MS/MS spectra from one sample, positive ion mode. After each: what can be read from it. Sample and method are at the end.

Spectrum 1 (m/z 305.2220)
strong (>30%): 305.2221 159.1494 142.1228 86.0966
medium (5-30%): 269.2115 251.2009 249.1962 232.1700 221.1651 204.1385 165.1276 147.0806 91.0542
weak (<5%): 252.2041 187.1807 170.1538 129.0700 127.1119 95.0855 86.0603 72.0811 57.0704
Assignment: Best ion formula, uncertain: C18H29N2O2+. (p = 0.57). RT = 211 s.
Peak assignments: m/z 72.0811 C4H10N+; m/z 86.0603 C4H8NO+; m/z 86.0966 C5H12N+; m/z 91.0542 C7H7+; m/z 95.0855 C7H11+; m/z 127.1119 C8H15O+ (C10H14N2O lost); m/z 129.0700 C10H9+ (C8H20N2O2 lost); m/z 142.1228 C8H16NO+ (C10H13NO lost); m/z 147.0806 C10H11O+ (C8H18N2O lost); m/z 159.1494 C8H19N2O+ (C10H10O lost); m/z 165.1276 C11H17O+ (C7H12N2O lost); m/z 187.1807 C10H23N2O+ (C8H6O lost); m/z 204.1385 C13H18NO+ (C5H11NO lost); m/z 221.1651 C13H21N2O+ (C5H8O lost); m/z 232.1700 C15H22NO+ (C3H7NO lost); m/z 249.1962 C15H25N2O+ (C3H4O lost); m/z 251.2009 C16H27O2+ (C2H2N2 lost); m/z 305.2221 precursor

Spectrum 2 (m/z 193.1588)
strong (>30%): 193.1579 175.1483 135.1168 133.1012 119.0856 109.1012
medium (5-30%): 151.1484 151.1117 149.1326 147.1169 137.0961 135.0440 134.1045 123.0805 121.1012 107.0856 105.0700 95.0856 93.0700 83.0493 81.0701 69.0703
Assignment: The ion is C13H21O+. (p = 1.00). RT = 192 s.
Peak assignments: m/z 69.0703 C5H9+ (C8H12O lost); m/z 81.0701 C6H9+ (C7H12O lost); m/z 83.0493 C5H7O+ (C8H14 lost); m/z 93.0700 C7H9+ (C6H12O lost); m/z 95.0856 C7H11+ (C6H10O lost); m/z 105.0700 C8H9+ (C5H12O lost); m/z 107.0856 C8H11+ (C5H10O lost); m/z 109.1012 C8H13+ (C5H8O lost); m/z 119.0856 C9H11+ (C4H10O lost); m/z 123.0805 C8H11O+ (C5H10 lost); m/z 133.1012 C10H13+ (C3H8O lost); m/z 135.1168 C10H15+ (C3H6O lost); m/z 137.0961 C9H13O+ (C4H8 lost); m/z 147.1169 C11H15+ (C2H6O lost); m/z 149.1326 C11H17+ (C2H4O lost); m/z 151.1117 C10H15O+ (C3H6 lost); m/z 151.1484 C11H19+ (C2H2O lost); m/z 175.1483 C13H19+ (H2O lost); m/z 193.1579 precursor

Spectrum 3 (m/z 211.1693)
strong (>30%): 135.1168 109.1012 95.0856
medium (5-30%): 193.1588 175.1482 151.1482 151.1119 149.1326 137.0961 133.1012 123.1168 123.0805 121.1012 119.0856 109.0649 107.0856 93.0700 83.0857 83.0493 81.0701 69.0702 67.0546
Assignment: The ion is C13H23O2+. (p = 1.00). RT = 191 s.
Peak assignments: m/z 67.0546 C5H7+ (C8H16O2 lost); m/z 69.0702 C5H9+ (C8H14O2 lost); m/z 81.0701 C6H9+ (C7H14O2 lost); m/z 83.0493 C5H7O+ (C8H16O lost); m/z 83.0857 C6H11+ (C7H12O2 lost); m/z 93.0700 C7H9+ (C6H14O2 lost); m/z 95.0856 C7H11+ (C6H12O2 lost); m/z 107.0856 C8H11+ (C5H12O2 lost); m/z 109.0649 C7H9O+ (C6H14O lost); m/z 109.1012 C8H13+ (C5H10O2 lost); m/z 123.0805 C8H11O+ (C5H12O lost); m/z 123.1168 C9H15+ (C4H8O2 lost); m/z 133.1012 C10H13+ (C3H10O2 lost); m/z 135.1168 C10H15+ (C3H8O2 lost); m/z 137.0961 C9H13O+ (C4H10O lost); m/z 149.1326 C11H17+ (C2H6O2 lost); m/z 151.1119 C10H15O+ (C3H8O lost); m/z 151.1482 C11H19+ (C2H4O2 lost); m/z 175.1482 C13H19+ (2 H2O lost); m/z 193.1588 C13H21O+ (H2O lost)

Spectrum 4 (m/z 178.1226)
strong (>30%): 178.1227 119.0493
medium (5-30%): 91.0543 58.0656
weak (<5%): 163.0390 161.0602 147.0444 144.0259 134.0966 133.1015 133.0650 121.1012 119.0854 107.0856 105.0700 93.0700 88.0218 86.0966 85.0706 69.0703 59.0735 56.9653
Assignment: The ion is C11H16NO+. (p = 1.00). RT = 207 s.
Peak assignments: m/z 58.0656 C3H8N+ (C8H8O lost); m/z 91.0543 C7H7+ (C4H9NO lost); m/z 119.0493 C8H7O+ (C3H9N lost); m/z 119.0854 C9H11+ (C2H5NO lost); m/z 178.1227 precursor
Ranked candidates for C11H16NO [M]+: 0.16 (2-formylphenyl)methyl-trimethylazanium, C[N+](C)(C)Cc1ccccc1C=O; 0.09 trimethyl(phenacyl)azanium, C[N+](C)(C)CC(=O)c1ccccc1; 0.06 (3-formylphenyl)methyl-trimethylazanium, C[N+](C)(C)Cc1cccc(C=O)c1; 0.69 something else

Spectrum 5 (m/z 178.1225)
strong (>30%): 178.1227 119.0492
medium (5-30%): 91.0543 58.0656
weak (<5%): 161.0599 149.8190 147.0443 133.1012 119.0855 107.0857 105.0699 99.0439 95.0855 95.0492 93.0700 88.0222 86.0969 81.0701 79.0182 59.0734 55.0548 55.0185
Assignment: The ion is C11H16NO+. (p = 1.00). RT = 196 s.
Peak assignments: m/z 58.0656 C3H8N+ (C8H8O lost); m/z 91.0543 C7H7+ (C4H9NO lost); m/z 119.0492 C8H7O+ (C3H9N lost); m/z 178.1227 precursor
Ranked candidates for C11H16NO [M]+: 0.16 (2-formylphenyl)methyl-trimethylazanium, C[N+](C)(C)Cc1ccccc1C=O; 0.09 trimethyl(phenacyl)azanium, C[N+](C)(C)CC(=O)c1ccccc1; 0.06 (3-formylphenyl)methyl-trimethylazanium, C[N+](C)(C)Cc1cccc(C=O)c1; 0.69 something else

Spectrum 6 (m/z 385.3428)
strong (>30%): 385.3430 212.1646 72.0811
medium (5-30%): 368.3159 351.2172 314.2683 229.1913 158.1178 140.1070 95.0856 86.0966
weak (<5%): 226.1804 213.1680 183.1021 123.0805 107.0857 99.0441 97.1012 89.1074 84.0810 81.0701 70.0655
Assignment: C22H45N2O3+; most likely C22H44N2O3 as [M+H]+. No structure assigned. (p = 0.82). RT = 209 s.
Peak assignments: m/z 72.0811 C4H10N+; m/z 84.0810 C5H10N+; m/z 86.0966 C5H12N+; m/z 95.0856 C7H11+; m/z 123.0805 C8H11O+; m/z 140.1070 C8H14NO+; m/z 158.1178 C8H16NO2+; m/z 212.1646 C12H22NO2+ (C10H23NO lost); m/z 226.1804 C13H24NO2+ (C9H21NO lost); m/z 229.1913 C12H25N2O2+ (C10H20O lost); m/z 314.2683 C18H36NO3+ (C4H9N lost); m/z 368.3159 C22H42NO3+ (NH3 lost); m/z 385.3430 precursor

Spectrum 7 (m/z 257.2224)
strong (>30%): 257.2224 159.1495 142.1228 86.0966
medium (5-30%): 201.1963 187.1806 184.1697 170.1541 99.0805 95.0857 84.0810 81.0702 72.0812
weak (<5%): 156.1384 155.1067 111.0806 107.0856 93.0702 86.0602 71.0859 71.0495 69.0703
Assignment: C14H29N2O2+; most likely C14H28N2O2 as [M+H]+. No structure assigned. (p = 0.87). RT = 186 s.
Peak assignments: m/z 71.0859 C5H11+ (C9H18N2O2 lost); m/z 72.0812 C4H10N+ (C10H19NO2 lost); m/z 81.0702 C6H9+ (C8H20N2O2 lost); m/z 84.0810 C5H10N+ (C9H19NO2 lost); m/z 86.0602 C4H8NO+ (C10H21NO lost); m/z 86.0966 C5H12N+ (C9H17NO2 lost); m/z 95.0857 C7H11+ (C7H18N2O2 lost); m/z 99.0805 C6H11O+ (C8H18N2O lost); m/z 107.0856 C8H11+ (C6H18N2O2 lost); m/z 142.1228 C8H16NO+ (C6H13NO lost); m/z 159.1495 C8H19N2O+ (C6H10O lost); m/z 170.1541 C10H20NO+ (C4H9NO lost); m/z 184.1697 C11H22NO+ (C3H7NO lost); m/z 187.1806 C10H23N2O+ (C4H6O lost); m/z 201.1963 C11H25N2O+ (C3H4O lost); m/z 257.2224 precursor
Ranked candidates for C14H28N2O2 [M+H]+: 0.22 N-[5-(propanoylamino)pentyl]hexanamide, CCCCCC(=O)NCCCCCNC(=O)CC; 0.20 2-ethyl-N-[2-(2-ethylbutanoylamino)ethyl]butanamide, CCC(CC)C(=O)NCCNC(=O)C(CC)CC; 0.58 something else

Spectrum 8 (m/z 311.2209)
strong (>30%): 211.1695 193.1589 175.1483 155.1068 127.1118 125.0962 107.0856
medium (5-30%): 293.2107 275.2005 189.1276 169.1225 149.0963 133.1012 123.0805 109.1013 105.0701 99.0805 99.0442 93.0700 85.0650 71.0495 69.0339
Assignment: The ion is C18H31O4+. (p = 1.00). RT = 203 s.
Peak assignments: m/z 69.0339 C4H5O+; m/z 71.0495 C4H7O+; m/z 85.0650 C5H9O+; m/z 93.0700 C7H9+; m/z 99.0442 C5H7O2+; m/z 99.0805 C6H11O+; m/z 105.0701 C8H9+; m/z 107.0856 C8H11+; m/z 109.1013 C8H13+; m/z 123.0805 C8H11O+ (C10H20O3 lost); m/z 125.0962 C8H13O+ (C10H18O3 lost); m/z 127.1118 C8H15O+ (C10H16O3 lost); m/z 133.1012 C10H13+ (C8H18O4 lost); m/z 149.0963 C10H13O+ (C8H18O3 lost); m/z 155.1068 C9H15O2+ (C9H16O2 lost); m/z 169.1225 C10H17O2+ (C8H14O2 lost); m/z 175.1483 C13H19+ (C5H12O4 lost); m/z 193.1589 C13H21O+ (C5H10O3 lost); m/z 211.1695 C13H23O2+ (C5H8O2 lost); m/z 275.2005 C18H27O2+ (2 H2O lost); m/z 293.2107 C18H29O3+ (H2O lost)

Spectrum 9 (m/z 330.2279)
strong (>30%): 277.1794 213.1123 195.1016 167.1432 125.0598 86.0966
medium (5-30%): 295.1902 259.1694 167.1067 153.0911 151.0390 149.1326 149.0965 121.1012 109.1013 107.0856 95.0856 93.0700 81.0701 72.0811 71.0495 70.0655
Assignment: The ion is C17H32NO5+. (p = 0.96). RT = 178 s.
Peak assignments: m/z 71.0495 C4H7O+; m/z 81.0701 C6H9+; m/z 93.0700 C7H9+; m/z 95.0856 C7H11+; m/z 107.0856 C8H11+; m/z 109.1013 C8H13+; m/z 125.0598 C7H9O2+; m/z 149.0965 C10H13O+ (C7H19NO4 lost); m/z 149.1326 C11H17+ (C6H15NO5 lost); m/z 151.0390 C8H7O3+ (C9H25NO2 lost); m/z 153.0911 C9H13O2+ (C8H19NO3 lost); m/z 167.1067 C10H15O2+ (C7H17NO3 lost); m/z 167.1432 C11H19O+ (C6H13NO4 lost); m/z 213.1123 C11H17O4+ (C6H15NO lost); m/z 259.1694 C17H23O2+ (H9NO3 lost); m/z 277.1794 C17H25O3+ (2 H2O + NH3 lost); m/z 295.1902 C17H27O4+ (H2O + NH3 lost)

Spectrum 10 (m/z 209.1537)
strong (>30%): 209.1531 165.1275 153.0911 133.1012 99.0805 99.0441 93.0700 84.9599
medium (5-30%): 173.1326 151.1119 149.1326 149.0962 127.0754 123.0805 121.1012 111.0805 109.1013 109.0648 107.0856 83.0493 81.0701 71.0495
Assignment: Formula only (level 4): ion C13H21O2+; adduct uncertain. RT = 189 s.
Peak assignments: m/z 71.0495 C4H7O+ (C9H14O lost); m/z 81.0701 C6H9+ (C7H12O2 lost); m/z 83.0493 C5H7O+ (C8H14O lost); m/z 93.0700 C7H9+ (C6H12O2 lost); m/z 99.0441 C5H7O2+ (C8H14 lost); m/z 99.0805 C6H11O+ (C7H10O lost); m/z 107.0856 C8H11+ (C5H10O2 lost); m/z 109.0648 C7H9O+ (C6H12O lost); m/z 109.1013 C8H13+ (C5H8O2 lost); m/z 111.0805 C7H11O+ (C6H10O lost); m/z 123.0805 C8H11O+ (C5H10O lost); m/z 127.0754 C7H11O2+ (C6H10 lost); m/z 133.1012 C10H13+ (C3H8O2 lost); m/z 149.0962 C10H13O+ (C3H8O lost); m/z 149.1326 C11H17+ (C2H4O2 lost); m/z 151.1119 C10H15O+ (C3H6O lost); m/z 153.0911 C9H13O2+ (C4H8 lost); m/z 165.1275 C11H17O+ (C2H4O lost); m/z 173.1326 C13H17+ (2 H2O lost); m/z 209.1531 precursor

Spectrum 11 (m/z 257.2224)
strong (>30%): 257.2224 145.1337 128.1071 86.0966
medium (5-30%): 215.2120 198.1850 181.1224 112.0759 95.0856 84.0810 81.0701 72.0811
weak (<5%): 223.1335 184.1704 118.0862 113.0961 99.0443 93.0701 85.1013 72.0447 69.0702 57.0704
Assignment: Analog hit: a known compound | CCC(=O)NCCCCCNC(C)=O | [M+H]+ | delta +56.0626 | +C4H8. Formula C14H28N2O2, [M+H]+. The link is tentative. RT = 199 s.
Peak assignments: m/z 69.0702 C5H9+ (C9H20N2O2 lost); m/z 72.0447 C3H6NO+ (C11H23NO lost); m/z 72.0811 C4H10N+ (C10H19NO2 lost); m/z 84.0810 C5H10N+ (C9H19NO2 lost); m/z 86.0966 C5H12N+ (C9H17NO2 lost); m/z 113.0961 C7H13O+ (C7H16N2O lost); m/z 128.1071 C7H14NO+ (C7H15NO lost); m/z 145.1337 C7H17N2O+ (C7H12O lost); m/z 184.1704 C11H22NO+ (C3H7NO lost); m/z 198.1850 C12H24NO+ (C2H5NO lost); m/z 215.2120 C12H27N2O+ (C2H2O lost); m/z 257.2224 precursor

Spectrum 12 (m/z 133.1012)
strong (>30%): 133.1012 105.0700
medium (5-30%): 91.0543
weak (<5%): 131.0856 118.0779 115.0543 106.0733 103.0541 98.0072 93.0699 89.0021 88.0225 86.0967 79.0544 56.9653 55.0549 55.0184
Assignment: The ion is C10H13+. (p = 1.00). RT = 192 s.
Peak assignments: m/z 79.0544 C6H7+ (C4H6 lost); m/z 91.0543 C7H7+ (C3H6 lost); m/z 105.0700 C8H9+ (C2H4 lost); m/z 133.1012 precursor

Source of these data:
Source: Homo sapiens
Instrument: Q Exactive
Study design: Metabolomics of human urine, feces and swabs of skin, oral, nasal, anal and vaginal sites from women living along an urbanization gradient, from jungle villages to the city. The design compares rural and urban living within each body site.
Material: feces
Method: C18 positive ESI, Q Exactive
Clinical group: healthy
Extract: ethanol-water (9:1)
Project: Amerindians UrbanizationGradient
